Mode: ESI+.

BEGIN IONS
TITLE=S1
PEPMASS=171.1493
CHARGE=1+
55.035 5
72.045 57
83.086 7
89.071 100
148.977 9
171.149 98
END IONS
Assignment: Ion C9H19N2O+, likely [M+H]+ of C9H18N2O; structure open. Retention 1.7 min.
Candidates for C9H18N2O [M+H]+, with the chance of each: 3-Cyclohexyl-1,1-dimethylurea, CN(C)C(=O)NC1CCCCC1 28% | something else 72%
Peak assignments: m/z 72.045 C3H6NO+ (loss of C6H13N) | m/z 83.086 C6H11+ (loss of C3H8N2O) | m/z 89.071 C3H9N2O+ (loss of C6H10) | m/z 171.149 C9H19N2O+ precursor

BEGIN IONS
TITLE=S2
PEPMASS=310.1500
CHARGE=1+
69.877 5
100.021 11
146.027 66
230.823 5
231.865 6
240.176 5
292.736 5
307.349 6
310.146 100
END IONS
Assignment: Unknown. Retention 1.9 min.

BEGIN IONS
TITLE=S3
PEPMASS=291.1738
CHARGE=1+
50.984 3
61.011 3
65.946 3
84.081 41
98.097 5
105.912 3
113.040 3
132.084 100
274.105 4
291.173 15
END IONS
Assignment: Ion C13H27N2O3S+, likely [M+H]+ of C13H26N2O3S; structure open. Likely class: Carboxylic acids and derivatives. Retention 2.2 min.
Peak assignments: m/z 84.081 C5H10N+ | m/z 98.097 C6H12N+ (loss of C7H15NO3S) | m/z 132.084 C6H14NS+ (loss of C7H13NO3) | m/z 291.173 C13H27N2O3S+ precursor

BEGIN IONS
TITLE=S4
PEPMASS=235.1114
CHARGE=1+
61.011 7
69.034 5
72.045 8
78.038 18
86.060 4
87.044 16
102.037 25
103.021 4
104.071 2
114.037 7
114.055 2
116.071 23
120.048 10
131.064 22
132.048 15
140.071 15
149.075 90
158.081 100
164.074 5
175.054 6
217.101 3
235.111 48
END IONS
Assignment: Ion C9H19N2O3S+, likely [M+H]+ of C9H18N2O3S; structure open. Retention 2.4 min.
Candidates for C9H18N2O3S [M+H]+, with the chance of each: CC(O)CC(=O)NCCC(=O)NCCS (in silico) 13% | something else 87%
Peak assignments: m/z 61.011 C2H5S+ (loss of C7H14N2O3) | m/z 69.034 C4H5O+ (loss of C5H14N2O2S) | m/z 72.045 C3H6NO+ (loss of C6H13NO2S) | m/z 78.038 C2H8NS+ (loss of C7H11NO3) | m/z 87.044 C4H7O2+ (loss of C5H12N2OS) | m/z 102.037 C4H8NS+ (loss of C5H11NO3) | m/z 114.037 C5H8NS+ (loss of C4H11NO3) | m/z 116.071 C5H10NO2+ (loss of C4H9NOS) | m/z 120.048 C4H10NOS+ (loss of C5H9NO2) | m/z 131.064 C5H11N2S+ (loss of C4H8O3) | m/z 132.048 C5H10NOS+ (loss of C4H9NO2) | m/z 140.071 C7H10NO2+ (loss of C2H9NOS) | m/z 149.075 C5H13N2OS+ (loss of C4H6O2) | m/z 158.081 C7H12NO3+ (loss of C2H7NS) | m/z 164.074 C6H14NO2S+ (loss of C3H5NO) | m/z 175.054 C6H11N2O2S+ (loss of C3H8O) | m/z 235.111 C9H19N2O3S+ precursor

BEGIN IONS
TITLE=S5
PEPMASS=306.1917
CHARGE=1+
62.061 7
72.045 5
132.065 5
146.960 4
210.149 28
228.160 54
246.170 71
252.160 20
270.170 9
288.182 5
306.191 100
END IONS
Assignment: Ion C14H28NO6+, likely [M+H]+ of C14H27NO6; structure open. Retention 2.3 min.
Peak assignments: m/z 62.061 C2H8NO+ | m/z 72.045 C3H6NO+ | m/z 132.065 C5H10NO3+ (loss of C9H18O3) | m/z 210.149 C12H20NO2+ (loss of C2H8O4) | m/z 228.160 C12H22NO3+ (loss of C2H6O3) | m/z 246.170 C12H24NO4+ (loss of C2H4O2) | m/z 252.160 C14H22NO3+ (loss of 3 H2O) | m/z 270.170 C14H24NO4+ (loss of 2 H2O) | m/z 306.191 C14H28NO6+ precursor

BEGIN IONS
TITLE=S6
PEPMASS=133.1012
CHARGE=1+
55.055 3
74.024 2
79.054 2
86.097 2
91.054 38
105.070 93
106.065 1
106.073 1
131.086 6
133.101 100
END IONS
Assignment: Ion formula C10H13+; adduct and structure open. Retention 2.6 min.
Peak assignments: m/z 91.054 C7H7+ (loss of C3H6) | m/z 105.070 C8H9+ (loss of C2H4) | m/z 133.101 C10H13+ precursor

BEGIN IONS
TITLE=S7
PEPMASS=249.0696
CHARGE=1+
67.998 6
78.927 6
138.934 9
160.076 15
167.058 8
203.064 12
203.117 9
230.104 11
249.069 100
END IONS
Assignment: Not annotated. Retention 0.8 min.

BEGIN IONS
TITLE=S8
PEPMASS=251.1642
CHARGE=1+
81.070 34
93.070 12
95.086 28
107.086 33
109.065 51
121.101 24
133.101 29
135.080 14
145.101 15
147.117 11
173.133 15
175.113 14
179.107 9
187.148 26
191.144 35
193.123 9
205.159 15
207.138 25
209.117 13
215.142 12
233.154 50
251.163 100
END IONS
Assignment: Ion formula C15H23O3+; adduct and structure open. Retention 2.4 min.
Peak assignments: m/z 81.070 C6H9+ (loss of C9H14O3) | m/z 93.070 C7H9+ (loss of C8H14O3) | m/z 95.086 C7H11+ (loss of C8H12O3) | m/z 107.086 C8H11+ (loss of C7H12O3) | m/z 109.065 C7H9O+ (loss of C8H14O2) | m/z 121.101 C9H13+ (loss of C6H10O3) | m/z 133.101 C10H13+ (loss of C5H10O3) | m/z 135.080 C9H11O+ (loss of C6H12O2) | m/z 145.101 C11H13+ (loss of C4H10O3) | m/z 147.117 C11H15+ (loss of C4H8O3) | m/z 173.133 C13H17+ (loss of C2H6O3) | m/z 175.113 C12H15O+ (loss of C3H8O2) | m/z 179.107 C11H15O2+ (loss of C4H8O) | m/z 187.148 C14H19+ (loss of CH2O2 + H2O) | m/z 191.144 C13H19O+ (loss of C2H4O2) | m/z 193.123 C12H17O2+ (loss of C3H6O) | m/z 205.159 C14H21O+ (loss of CH2O2) | m/z 207.138 C13H19O2+ (loss of C2H4O) | m/z 209.117 C12H17O3+ (loss of C3H6) | m/z 233.154 C15H21O2+ (loss of H2O) | m/z 251.163 C15H23O3+ precursor

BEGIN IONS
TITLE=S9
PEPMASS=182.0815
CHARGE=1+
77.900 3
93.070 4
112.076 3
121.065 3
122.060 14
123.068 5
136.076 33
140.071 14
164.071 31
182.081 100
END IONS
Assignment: Ion C9H12NO3+, likely [M+H]+ of C9H11NO3; structure open. Retention 2.2 min.
Peak assignments: m/z 93.070 C7H9+ (loss of C2H3NO3) | m/z 112.076 C6H10NO+ (loss of C3H2O2) | m/z 121.065 C8H9O+ (loss of CH3NO2) | m/z 122.060 C7H8NO+ (loss of C2H4O2) | m/z 123.068 C7H9NO+• | m/z 136.076 C8H10NO+ (loss of CH2O2) | m/z 140.071 C7H10NO2+ (loss of C2H2O) | m/z 164.071 C9H10NO2+ (loss of H2O) | m/z 182.081 C9H12NO3+ precursor

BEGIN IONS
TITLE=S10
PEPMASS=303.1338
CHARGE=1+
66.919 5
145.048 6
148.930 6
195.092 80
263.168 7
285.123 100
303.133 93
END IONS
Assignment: Tentative composition C16H19N2O4+. Retention 2.2 min.
Peak assignments: m/z 195.092 C13H11N2+ (loss of C3H8O4) | m/z 285.123 C16H17N2O3+ (loss of H2O) | m/z 303.133 C16H19N2O4+ precursor

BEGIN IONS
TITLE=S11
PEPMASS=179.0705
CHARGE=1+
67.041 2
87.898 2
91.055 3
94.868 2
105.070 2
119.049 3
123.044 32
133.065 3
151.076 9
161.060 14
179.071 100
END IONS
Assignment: Ion C10H11O3+, likely [M+H]+ of C10H10O3; structure open. Retention 2.2 min.
Candidates for C10H10O3 [M+H]+, with the chance of each: 5,6-dihydroxy-2-methyl-2,3-dihydroinden-1-one, CC1Cc2cc(O)c(O)cc2C1=O 18% | 3-(3,4-dihydroxyphenyl)-2-methylprop-2-enal, CC(C=O)=Cc1ccc(O)c(O)c1 4% | 6,7-dihydroxy-3,4-dihydro-2H-naphthalen-1-one, O=C1CCCc2cc(O)c(O)cc21 3% | something else 75%
Peak assignments: m/z 91.055 C7H7+ (loss of C3H4O3) | m/z 105.070 C8H9+ (loss of C2H2O3) | m/z 119.049 C8H7O+ (loss of C2H4O2) | m/z 123.044 C7H7O2+ (loss of C3H4O) | m/z 133.065 C9H9O+ (loss of CH2O2) | m/z 151.076 C9H11O2+ (loss of CO) | m/z 161.060 C10H9O2+ (loss of H2O) | m/z 179.071 C10H11O3+ precursor

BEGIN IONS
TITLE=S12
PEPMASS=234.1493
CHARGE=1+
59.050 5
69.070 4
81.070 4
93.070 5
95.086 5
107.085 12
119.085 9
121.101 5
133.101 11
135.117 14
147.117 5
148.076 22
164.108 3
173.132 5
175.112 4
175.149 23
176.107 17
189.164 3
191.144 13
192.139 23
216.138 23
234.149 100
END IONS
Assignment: Tentative composition C14H20NO2+. Retention 2.6 min.
Peak assignments: m/z 59.050 C3H7O+ (loss of C11H13NO) | m/z 69.070 C5H9+ (loss of C9H11NO2) | m/z 81.070 C6H9+ (loss of C8H11NO2) | m/z 93.070 C7H9+ (loss of C7H11NO2) | m/z 95.086 C7H11+ (loss of C7H9NO2) | m/z 107.085 C8H11+ (loss of C6H9NO2) | m/z 119.085 C9H11+ (loss of C5H9NO2) | m/z 121.101 C9H13+ (loss of C5H7NO2) | m/z 133.101 C10H13+ (loss of C4H7NO2) | m/z 135.117 C10H15+ (loss of C4H5NO2) | m/z 147.117 C11H15+ (loss of C3H5NO2) | m/z 148.076 C9H10NO+ (loss of C5H10O) | m/z 164.108 C10H14NO+ (loss of C4H6O) | m/z 173.132 C13H17+ (loss of CH3NO2) | m/z 175.112 C12H15O+ (loss of C2H5NO) | m/z 175.149 C13H19+ (loss of CHNO2) | m/z 176.107 C11H14NO+ (loss of C3H6O) | m/z 191.144 C13H19O+ (loss of HNCO) | m/z 192.139 C12H18NO+ (loss of C2H2O) | m/z 216.138 C14H18NO+ (loss of H2O) | m/z 234.149 C14H20NO2+ precursor

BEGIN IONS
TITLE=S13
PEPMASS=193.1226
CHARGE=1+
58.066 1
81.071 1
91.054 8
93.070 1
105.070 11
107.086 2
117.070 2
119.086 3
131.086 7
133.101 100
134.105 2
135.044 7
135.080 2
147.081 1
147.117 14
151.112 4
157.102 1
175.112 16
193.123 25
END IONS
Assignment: Ion formula C12H17O2+; adduct and structure open. Retention 2.6 min.
Peak assignments: m/z 91.054 C7H7+ (loss of C5H10O2) | m/z 105.070 C8H9+ (loss of C4H8O2) | m/z 131.086 C10H11+ (loss of C2H6O2) | m/z 133.101 C10H13+ (loss of C2H4O2) | m/z 135.044 C8H7O2+ (loss of C4H10) | m/z 147.117 C11H15+ (loss of CH2O2) | m/z 175.112 C12H15O+ (loss of H2O) | m/z 193.123 C12H17O2+ precursor

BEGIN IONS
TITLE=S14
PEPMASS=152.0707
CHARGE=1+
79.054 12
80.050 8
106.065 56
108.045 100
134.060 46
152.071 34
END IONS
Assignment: Ion formula C8H10NO2+; adduct and structure open. Retention 1.3 min.
Candidates for C8H11NO3 [M+H-H2O]+, with the chance of each: 1-(2-hydroxyethyl)-5-(hydroxymethyl)pyrrole-2-carbaldehyde, O=Cc1ccc(CO)n1CCO 40% | something else 60%
Peak assignments: m/z 79.054 C6H7+ (loss of C2H3NO2) | m/z 80.050 C5H6N+ (loss of C3H4O2) | m/z 106.065 C7H8N+ (loss of CH2O2) | m/z 108.045 C6H6NO+ (loss of C2H4O) | m/z 134.060 C8H8NO+ (loss of H2O) | m/z 152.071 C8H10NO2+ precursor

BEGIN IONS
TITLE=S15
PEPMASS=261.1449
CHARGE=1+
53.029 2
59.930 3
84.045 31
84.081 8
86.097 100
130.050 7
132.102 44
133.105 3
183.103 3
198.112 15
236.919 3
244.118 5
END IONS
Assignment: gamma-Glutamylleucine, C11H20N2O5, [M+H]+, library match (level 2). SMILES CC(C)CC(N=C(O)CCC(N)C(=O)O)C(=O)O Regioisomers cannot be ruled out by MS2. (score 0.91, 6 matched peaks). Retention 1.0 min.
Peak assignments: m/z 84.045 C4H6NO+ (loss of C7H15NO4) | m/z 86.097 C5H12N+ (loss of C6H9NO5) | m/z 130.050 C5H8NO3+ (loss of C6H13NO2) | m/z 132.102 C6H14NO2+ (loss of C5H7NO3) | m/z 198.112 C10H16NO3+ (loss of CH5NO2) | m/z 244.118 C11H18NO5+ (loss of NH3)

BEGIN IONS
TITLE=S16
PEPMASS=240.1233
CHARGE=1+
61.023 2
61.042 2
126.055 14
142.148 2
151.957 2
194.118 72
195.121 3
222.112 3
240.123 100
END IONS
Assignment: Ion C12H18NO4+, likely [M+H]+ of C12H17NO4; structure open. Retention 2.3 min.
Peak assignments: m/z 126.055 C6H8NO2+ (loss of C6H10O2) | m/z 194.118 C11H16NO2+ (loss of CH2O2) | m/z 222.112 C12H16NO3+ (loss of H2O) | m/z 240.123 C12H18NO4+ precursor

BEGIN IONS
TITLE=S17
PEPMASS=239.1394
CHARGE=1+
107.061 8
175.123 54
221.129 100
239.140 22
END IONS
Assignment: Ion C12H19N2O3+, likely [M+H]+ of C12H18N2O3; structure open. Retention 2.2 min.
Peak assignments: m/z 107.061 C6H7N2+ (loss of C6H12O3) | m/z 175.123 C11H15N2+ (loss of CH2O2 + H2O) | m/z 221.129 C12H17N2O2+ (loss of H2O) | m/z 239.140 C12H19N2O3+ precursor

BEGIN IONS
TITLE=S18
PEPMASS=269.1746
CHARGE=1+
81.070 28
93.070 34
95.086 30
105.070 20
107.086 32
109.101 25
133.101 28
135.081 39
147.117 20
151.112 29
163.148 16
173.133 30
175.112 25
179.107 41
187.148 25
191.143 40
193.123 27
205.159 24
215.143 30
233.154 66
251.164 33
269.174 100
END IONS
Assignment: Ion C15H25O4+, likely [M+H]+ of C15H24O4; structure open. Retention 2.4 min.
Candidates for C15H24O4 [M+H]+, with the chance of each: Deoxydihydro-artemisinin, CC1CCC2C(C)C(O)OC3OC4(C)CCC1C32O4 10% | CC1CCC2C(C)COC3OC4(C)CCC1C32OO4 3% | something else 87%
Peak assignments: m/z 81.070 C6H9+ (loss of C9H16O4) | m/z 93.070 C7H9+ (loss of C8H16O4) | m/z 95.086 C7H11+ (loss of C8H14O4) | m/z 105.070 C8H9+ (loss of C7H16O4) | m/z 107.086 C8H11+ (loss of C7H14O4) | m/z 109.101 C8H13+ (loss of C7H12O4) | m/z 133.101 C10H13+ (loss of C5H12O4) | m/z 135.081 C9H11O+ (loss of C6H14O3) | m/z 147.117 C11H15+ (loss of C4H10O4) | m/z 151.112 C10H15O+ (loss of C5H10O3) | m/z 163.148 C12H19+ (loss of C3H6O4) | m/z 173.133 C13H17+ (loss of C2H8O4) | m/z 175.112 C12H15O+ (loss of C3H10O3) | m/z 179.107 C11H15O2+ (loss of C4H10O2) | m/z 187.148 C14H19+ (loss of CH6O4) | m/z 191.143 C13H19O+ (loss of C2H6O3) | m/z 193.123 C12H17O2+ (loss of C3H8O2) | m/z 205.159 C14H21O+ (loss of CH2O2 + H2O) | m/z 215.143 C15H19O+ (loss of 3 H2O) | m/z 233.154 C15H21O2+ (loss of 2 H2O) | m/z 251.164 C15H23O3+ (loss of H2O) | m/z 269.174 C15H25O4+ precursor

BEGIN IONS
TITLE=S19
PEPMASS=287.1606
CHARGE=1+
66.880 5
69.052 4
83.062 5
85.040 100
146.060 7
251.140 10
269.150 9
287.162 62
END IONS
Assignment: Not annotated. Retention 2.6 min.

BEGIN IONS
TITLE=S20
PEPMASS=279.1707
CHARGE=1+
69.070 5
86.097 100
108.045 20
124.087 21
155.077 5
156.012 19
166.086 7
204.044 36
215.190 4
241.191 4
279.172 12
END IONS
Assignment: Ion C15H23N2O3+, likely [M+H]+ of C15H22N2O3; structure open. Retention 2.6 min.
Candidates for C15H22N2O3 [M+H]+, with the chance of each: H-Ile-Phe, CCC(C)C(N)C(=O)NC(Cc1ccccc1)C(=O)O 16% | H-Leu-Phe-OH, CC(C)CC(N)C(=O)NC(Cc1ccccc1)C(=O)O 12% | something else 72%
Peak assignments: m/z 69.070 C5H9+ | m/z 86.097 C5H12N+ (loss of C10H11NO3) | m/z 108.045 C6H6NO+ (loss of C9H17NO2) | m/z 166.086 C9H12NO2+ (loss of C6H11NO) | m/z 279.172 C15H23N2O3+ precursor

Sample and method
Source: Mus musculus
Mass spectrometer: Q Exactive
Run details: material: feces; time: day 62; setting: chronic disruption of rhythms; method: C18 reverse phase, positive mode, Q Exactive; latitude and longitude as deposited: 40.10 N, 107.25 W; treatment: heat-killed Mycobacterium vaccae immunization (vs vehicle); strain: C57BL/6N; social defeat: SHC
Study: ONR Primary - Stool
Keywords: GNPS, stool, sleep, metabolomics
Repository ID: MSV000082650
